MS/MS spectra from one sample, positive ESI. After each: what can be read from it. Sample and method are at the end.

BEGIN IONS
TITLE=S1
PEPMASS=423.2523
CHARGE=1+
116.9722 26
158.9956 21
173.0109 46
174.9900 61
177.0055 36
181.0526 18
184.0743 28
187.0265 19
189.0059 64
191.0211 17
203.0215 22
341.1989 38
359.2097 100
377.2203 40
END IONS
Unknown. Retention time: 8.9 min.

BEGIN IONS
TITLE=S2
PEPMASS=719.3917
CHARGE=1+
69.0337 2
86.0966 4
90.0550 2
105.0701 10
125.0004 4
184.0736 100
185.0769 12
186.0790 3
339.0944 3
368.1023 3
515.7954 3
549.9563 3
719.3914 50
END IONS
No confident match or formula. Retention time: 9.0 min.

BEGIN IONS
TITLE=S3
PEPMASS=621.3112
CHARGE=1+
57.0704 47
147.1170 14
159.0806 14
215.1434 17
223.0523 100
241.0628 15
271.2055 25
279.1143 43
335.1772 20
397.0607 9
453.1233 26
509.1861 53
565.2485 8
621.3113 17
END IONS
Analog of Bis (2,4-di-tert-butylphenyl) pentaerythritol diphosphite (CC(C)(C)c1ccc(OP2OCC3(CO2)COP(Oc2ccc(C(C)(C)C)cc2C(C)(C)C)OC3)c(C(C)(C)C)c1); mass difference +15.9949, +O. (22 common, 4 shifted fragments) So [M+H]+ of C33H50O7P2. The formula is firmer than the structure. Retention time: 9.1 min.
Fragment ions: m/z 57.0704 C4H9+; m/z 147.1170 C11H15+; m/z 159.0806 C11H11O+; m/z 215.1434 C15H19O+; m/z 223.0523 C11H12O3P+; m/z 241.0628 C11H14O4P+; m/z 271.2055 C19H27O+; m/z 279.1143 C15H20O3P+; m/z 335.1772 C19H28O3P+; m/z 453.1233 C21H27O7P2+; m/z 509.1861 C25H35O7P2+; m/z 621.3113 C33H51O7P2+ (precursor)

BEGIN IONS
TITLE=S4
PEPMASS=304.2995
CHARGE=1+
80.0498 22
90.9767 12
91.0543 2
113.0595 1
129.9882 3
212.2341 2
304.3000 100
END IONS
Cetylpyridinium, CCCCCCCCCCCCCCCC[n+]1ccccc1 or a close isomer (C21H38N, [M]+). Likely class: Pyridines and derivatives. Retention time: 9.1 min.
Ranked candidates for C21H38N [M]+: Cetylpyridinium, CCCCCCCCCCCCCCCC[n+]1ccccc1, p=91%; not listed, p=9%
Fragment ions: m/z 80.0498 C5H6N+; m/z 91.0543 C7H7+; m/z 304.3000 C21H38N+ (precursor)

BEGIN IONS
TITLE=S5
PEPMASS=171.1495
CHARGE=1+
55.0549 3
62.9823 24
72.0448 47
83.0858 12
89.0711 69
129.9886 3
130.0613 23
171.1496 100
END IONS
Ion C9H19N2O+, likely [M+H]+ of C9H18N2O; structure open. Retention time: 9.1 min.
Ranked candidates for C9H18N2O [M+H]+: 3-Cyclohexyl-1,1-dimethylurea, CN(C)C(=O)NC1CCCCC1, p=16%; not listed, p=84%
Fragment ions: m/z 72.0448 C3H6NO+ (C6H13N lost); m/z 83.0858 C6H11+ (C3H8N2O lost); m/z 89.0711 C3H9N2O+ (C6H10 lost); m/z 171.1496 C9H19N2O+ (precursor)

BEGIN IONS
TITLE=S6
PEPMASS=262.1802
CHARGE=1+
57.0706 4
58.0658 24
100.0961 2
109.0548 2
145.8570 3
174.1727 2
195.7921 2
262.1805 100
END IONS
Ion formula C16H24NO2+; adduct and structure open. Retention time: 9.1 min.
Ranked candidates for C16H25NO3 [M+H-H2O]+: Axomadol, COc1cccc(C2(O)CC(O)CCC2CN(C)C)c1, p=22%; not listed, p=78%
Fragment ions: m/z 57.0706 C4H9+; m/z 58.0658 C3H8N+; m/z 262.1805 C16H24NO2+ (precursor)

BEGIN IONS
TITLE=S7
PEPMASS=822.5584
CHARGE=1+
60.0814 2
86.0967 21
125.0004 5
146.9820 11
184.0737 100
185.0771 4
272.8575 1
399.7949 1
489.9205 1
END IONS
No annotation. Retention time: 9.2 min.

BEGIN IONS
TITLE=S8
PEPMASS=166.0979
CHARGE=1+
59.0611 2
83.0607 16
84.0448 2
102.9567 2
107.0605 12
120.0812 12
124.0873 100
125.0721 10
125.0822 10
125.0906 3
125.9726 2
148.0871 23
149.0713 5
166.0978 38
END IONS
Ion C8H12N3O+, likely [M+H]+ of C8H11N3O; structure open. Retention time: 9.3 min.
Fragment ions: m/z 83.0607 C4H7N2+ (C4H5NO lost); m/z 107.0605 C6H7N2+ (C2H5NO lost); m/z 124.0873 C6H10N3+ (C2H2O lost); m/z 125.0721 C6H9N2O+ (C2H3N lost); m/z 148.0871 C8H10N3+ (H2O lost); m/z 149.0713 C8H9N2O+ (NH3 lost); m/z 166.0978 C8H12N3O+ (precursor)
